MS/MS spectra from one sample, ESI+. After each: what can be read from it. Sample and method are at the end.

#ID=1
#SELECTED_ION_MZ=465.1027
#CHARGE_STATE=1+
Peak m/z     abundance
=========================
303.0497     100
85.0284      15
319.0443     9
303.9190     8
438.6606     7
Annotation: Ion formula C21H21O12+; adduct and structure open. (p = 1.00). It comes off at 741 s.
Peak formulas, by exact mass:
- m/z 303.0497 C15H11O7+
- m/z 85.0284 C4H5O2+

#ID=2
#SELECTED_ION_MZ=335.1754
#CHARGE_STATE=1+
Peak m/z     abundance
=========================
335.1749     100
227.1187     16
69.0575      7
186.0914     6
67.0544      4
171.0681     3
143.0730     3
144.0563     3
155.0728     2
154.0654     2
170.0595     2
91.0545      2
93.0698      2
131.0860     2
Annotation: Likely formula C21H22N2O2 ([M+H]+, ion C21H23N2O2+). (p = 0.85). It comes off at 1075 s.
Peak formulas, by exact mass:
- m/z 335.1749 precursor
- m/z 227.1187 C14H15N2O+
- m/z 186.0914 C12H12NO+
- m/z 171.0681 C11H9NO+•
- m/z 170.0595 C11H8NO+
- m/z 155.0728 C11H9N+•
- m/z 154.0654 C11H8N+
- m/z 144.0563 C10H8O+•
- m/z 143.0730 C10H9N+•
- m/z 131.0860 C10H11+
- m/z 93.0698 C7H9+
- m/z 91.0545 C7H7+
- m/z 67.0544 C5H7+

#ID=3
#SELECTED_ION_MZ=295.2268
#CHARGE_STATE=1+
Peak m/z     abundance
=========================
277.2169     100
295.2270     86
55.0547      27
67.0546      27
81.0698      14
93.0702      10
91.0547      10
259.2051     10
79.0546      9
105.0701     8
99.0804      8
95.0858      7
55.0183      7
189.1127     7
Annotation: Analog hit: FA 18:2;O3 | [M+H-2H2O]+ | delta +2.0157 | +H2. 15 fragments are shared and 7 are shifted. That gives C18H31O3+. The scaffold is a hypothesis. It comes off at 981 s.
Peak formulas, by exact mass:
- m/z 295.2270 precursor
- m/z 277.2169 C18H29O2+
- m/z 105.0701 C8H9+
- m/z 99.0804 C6H11O+
- m/z 95.0858 C7H11+
- m/z 93.0702 C7H9+
- m/z 91.0547 C7H7+
- m/z 81.0698 C6H9+
- m/z 79.0546 C6H7+
- m/z 67.0546 C5H7+
- m/z 55.0547 C4H7+
- m/z 55.0183 C3H3O+

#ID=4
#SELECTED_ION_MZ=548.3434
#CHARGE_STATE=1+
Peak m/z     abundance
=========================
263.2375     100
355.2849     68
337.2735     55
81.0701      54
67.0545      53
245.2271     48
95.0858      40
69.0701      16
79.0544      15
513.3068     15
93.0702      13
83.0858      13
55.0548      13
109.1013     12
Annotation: Likely formula C27H46O10 ([M+NH4]+, ion C27H50NO10+). (p = 0.99). It comes off at 1105 s.
Peak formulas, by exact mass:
- m/z 513.3068 C27H45O9+
- m/z 355.2849 C21H39O4+
- m/z 337.2735 C21H37O3+
- m/z 263.2375 C18H31O+
- m/z 245.2271 C18H29+
- m/z 109.1013 C8H13+
- m/z 95.0858 C7H11+
- m/z 93.0702 C7H9+
- m/z 83.0858 C6H11+
- m/z 81.0701 C6H9+
- m/z 79.0544 C6H7+
- m/z 69.0701 C5H9+
- m/z 67.0545 C5H7+
- m/z 55.0548 C4H7+
Candidates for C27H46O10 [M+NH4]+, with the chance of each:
- CCCCCC=CCC=CCCCCCCCC(=O)OCC(O)COC1OC(C(=O)O)C(O)C(O)C1O: 0.26
- none of these: 0.74

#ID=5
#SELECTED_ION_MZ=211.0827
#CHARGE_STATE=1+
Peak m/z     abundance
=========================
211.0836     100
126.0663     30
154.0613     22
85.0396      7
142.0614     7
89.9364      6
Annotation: Likely formula C8H10N4O3 ([M+H]+, ion C8H11N4O3+). (p = 0.91). It comes off at 358 s.
Peak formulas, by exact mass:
- m/z 211.0836 precursor
- m/z 154.0613 C6H8N3O2+
- m/z 142.0614 C5H8N3O2+
- m/z 126.0663 C5H8N3O+
- m/z 85.0396 C3H5N2O+
Candidates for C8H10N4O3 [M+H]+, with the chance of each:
- 1,3,7-trimethyluric acid, Cn1c(=O)c2c(nc(O)n2C)n(C)c1=O: 0.40
- 1,7,9-trimethyl-3H-purine-2,6,8-trione, Cn1c(=O)[nH]c2c(c1=O)n(C)c(=O)n2C: 0.25
- 1,3,9-trimethyluric acid, Cn1c(=O)c2[nH]c(=O)n(C)c2n(C)c1=O: 0.23
- none of these: 0.12

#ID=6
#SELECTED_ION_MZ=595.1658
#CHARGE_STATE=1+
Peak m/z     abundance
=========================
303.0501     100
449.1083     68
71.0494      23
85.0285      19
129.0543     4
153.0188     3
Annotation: Quercetin-3,7-O-alpha-L-dirhamnopyranoside, C27H30O15, [M+H]+, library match (level 2). SMILES CC1OC(Oc2cc(O)c3c(=O)c(OC4OC(C)C(O)C(O)C4O)c(-c4ccc(O)c(O)c4)oc3c2)C(O)C(O)C1O No standard was run, so an isomer is possible. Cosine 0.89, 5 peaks. It comes off at 730 s.
Peak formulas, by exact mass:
- m/z 449.1083 C21H21O11+
- m/z 303.0501 C15H11O7+
- m/z 129.0543 C6H9O3+
- m/z 85.0285 C4H5O2+
- m/z 71.0494 C4H7O+

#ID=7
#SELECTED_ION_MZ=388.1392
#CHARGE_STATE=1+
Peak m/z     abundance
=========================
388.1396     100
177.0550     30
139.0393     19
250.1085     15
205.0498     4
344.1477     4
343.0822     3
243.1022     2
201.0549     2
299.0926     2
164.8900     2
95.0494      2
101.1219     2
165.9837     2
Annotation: Ion formula C20H22NO7+; adduct and structure open. (p = 0.99). It comes off at 841 s.
Peak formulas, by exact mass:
- m/z 388.1396 precursor
- m/z 343.0822 C18H15O7+
- m/z 299.0926 C17H15O5+
- m/z 250.1085 C13H16NO4+
- m/z 243.1022 C15H15O3+
- m/z 205.0498 C11H9O4+
- m/z 201.0549 C12H9O3+
- m/z 177.0550 C10H9O3+
- m/z 139.0393 C7H7O3+
- m/z 95.0494 C6H7O+

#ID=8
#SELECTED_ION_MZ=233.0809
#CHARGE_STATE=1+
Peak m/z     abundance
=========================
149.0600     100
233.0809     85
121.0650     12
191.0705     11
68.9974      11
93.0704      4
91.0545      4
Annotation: Likely formula C13H12O4 ([M+H]+, ion C13H13O4+). (p = 0.93). It comes off at 435 s.
Peak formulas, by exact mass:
- m/z 233.0809 precursor
- m/z 191.0705 C11H11O3+
- m/z 149.0600 C9H9O2+
- m/z 121.0650 C8H9O+
- m/z 93.0704 C7H9+
- m/z 68.9974 C3HO2+

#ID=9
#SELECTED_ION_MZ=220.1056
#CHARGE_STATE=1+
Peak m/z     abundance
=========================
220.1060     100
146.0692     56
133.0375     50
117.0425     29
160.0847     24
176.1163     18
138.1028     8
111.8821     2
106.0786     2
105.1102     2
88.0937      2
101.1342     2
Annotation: Likely formula C9H15N3O2 ([M+Na]+, ion C9H15N3NaO2+). (p = 0.98). It comes off at 77 s.
Peak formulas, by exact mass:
- m/z 220.1060 precursor
- m/z 176.1163 C8H15N3Na+
- m/z 160.0847 C7H11N3Na+
- m/z 146.0692 C6H9N3Na+
- m/z 138.1028 C7H12N3+
- m/z 133.0375 C5H6N2NaO+
- m/z 117.0425 C5H6N2Na+
Candidates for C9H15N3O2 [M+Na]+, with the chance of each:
- Hercynine, C[N+](C)(C)C(Cc1cnc[nH]1)C(=O)[O-]: 0.35
- 2-[ethyl(methyl)amino]-3-(1H-imidazol-5-yl)propanoic acid, CCN(C)C(Cc1cnc[nH]1)C(=O)O: 0.10
- none of these: 0.55

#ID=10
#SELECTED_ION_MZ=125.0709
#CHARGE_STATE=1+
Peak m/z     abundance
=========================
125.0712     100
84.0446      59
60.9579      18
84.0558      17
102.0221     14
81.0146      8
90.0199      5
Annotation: Ion formula C6H9N2O+; adduct and structure open. (p = 1.00). It comes off at 1364 s.
Peak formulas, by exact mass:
- m/z 125.0712 precursor
- m/z 84.0446 C4H6NO+

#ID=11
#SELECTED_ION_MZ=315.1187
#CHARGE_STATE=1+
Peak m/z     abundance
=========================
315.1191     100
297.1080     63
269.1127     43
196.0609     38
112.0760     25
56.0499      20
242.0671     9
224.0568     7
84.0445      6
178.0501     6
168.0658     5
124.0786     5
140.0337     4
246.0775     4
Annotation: Ion formula C13H19N2O7+; adduct and structure open. (p = 0.98). It comes off at 336 s.
Peak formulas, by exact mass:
- m/z 315.1191 precursor
- m/z 297.1080 C13H17N2O6+
- m/z 269.1127 C12H17N2O5+
- m/z 242.0671 C10H12NO6+
- m/z 196.0609 C9H10NO4+
- m/z 178.0501 C9H8NO3+
- m/z 168.0658 C8H10NO3+
- m/z 140.0337 C6H6NO3+
- m/z 112.0760 C6H10NO+
- m/z 84.0445 C4H6NO+
- m/z 56.0499 C3H6N+

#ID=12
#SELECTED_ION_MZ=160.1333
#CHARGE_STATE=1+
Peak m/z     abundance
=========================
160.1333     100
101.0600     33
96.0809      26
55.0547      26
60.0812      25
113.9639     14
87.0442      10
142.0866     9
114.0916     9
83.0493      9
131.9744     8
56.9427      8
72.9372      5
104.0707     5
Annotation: Ion formula C8H18NO2+; adduct and structure open. (p = 1.00). It comes off at 92 s.
Peak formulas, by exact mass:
- m/z 160.1333 precursor
- m/z 114.0916 C6H12NO+
- m/z 104.0707 C4H10NO2+
- m/z 101.0600 C5H9O2+
- m/z 96.0809 C6H10N+
- m/z 87.0442 C4H7O2+
- m/z 83.0493 C5H7O+
- m/z 60.0812 C3H10N+
- m/z 55.0547 C4H7+

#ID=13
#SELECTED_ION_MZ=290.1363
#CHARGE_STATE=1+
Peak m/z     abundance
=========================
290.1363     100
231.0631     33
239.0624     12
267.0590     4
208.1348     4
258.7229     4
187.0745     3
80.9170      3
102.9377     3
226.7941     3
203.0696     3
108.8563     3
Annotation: Ion formula C14H21NNaO4+; adduct and structure open. Likely class: Carboxylic acids and derivatives. This ion alone may not settle the call. (p = 0.97). It comes off at 344 s.
Peak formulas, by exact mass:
- m/z 290.1363 precursor
- m/z 231.0631 C11H12NaO4+

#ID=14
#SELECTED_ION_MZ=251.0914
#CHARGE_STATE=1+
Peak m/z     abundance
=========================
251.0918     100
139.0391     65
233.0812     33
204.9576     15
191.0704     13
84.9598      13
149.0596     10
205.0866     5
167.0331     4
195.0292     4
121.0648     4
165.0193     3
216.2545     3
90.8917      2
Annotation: Ion formula C13H15O5+; adduct and structure open. (p = 1.00). It comes off at 564 s.
Peak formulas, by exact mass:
- m/z 251.0918 precursor
- m/z 233.0812 C13H13O4+
- m/z 205.0866 C12H13O3+
- m/z 195.0292 C9H7O5+
- m/z 191.0704 C11H11O3+
- m/z 165.0193 C8H5O4+
- m/z 149.0596 C9H9O2+
- m/z 139.0391 C7H7O3+
- m/z 121.0648 C8H9O+

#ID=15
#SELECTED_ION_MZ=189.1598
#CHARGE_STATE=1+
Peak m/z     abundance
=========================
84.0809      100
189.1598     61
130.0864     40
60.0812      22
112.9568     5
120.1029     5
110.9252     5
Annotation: Ion formula C9H21N2O2+; adduct and structure open. (p = 1.00). It comes off at 71 s.
Peak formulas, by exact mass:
- m/z 189.1598 precursor
- m/z 130.0864 C6H12NO2+
- m/z 120.1029 C5H14NO2+
- m/z 84.0809 C5H10N+
- m/z 60.0812 C3H10N+

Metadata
Sample origin: Camellia sinensis
Mass spectrometer: Thermo Q-Exactive Focus
Time: 8 years storage
Material: dark tea leaves
Treatment: Liubao tea
Factory: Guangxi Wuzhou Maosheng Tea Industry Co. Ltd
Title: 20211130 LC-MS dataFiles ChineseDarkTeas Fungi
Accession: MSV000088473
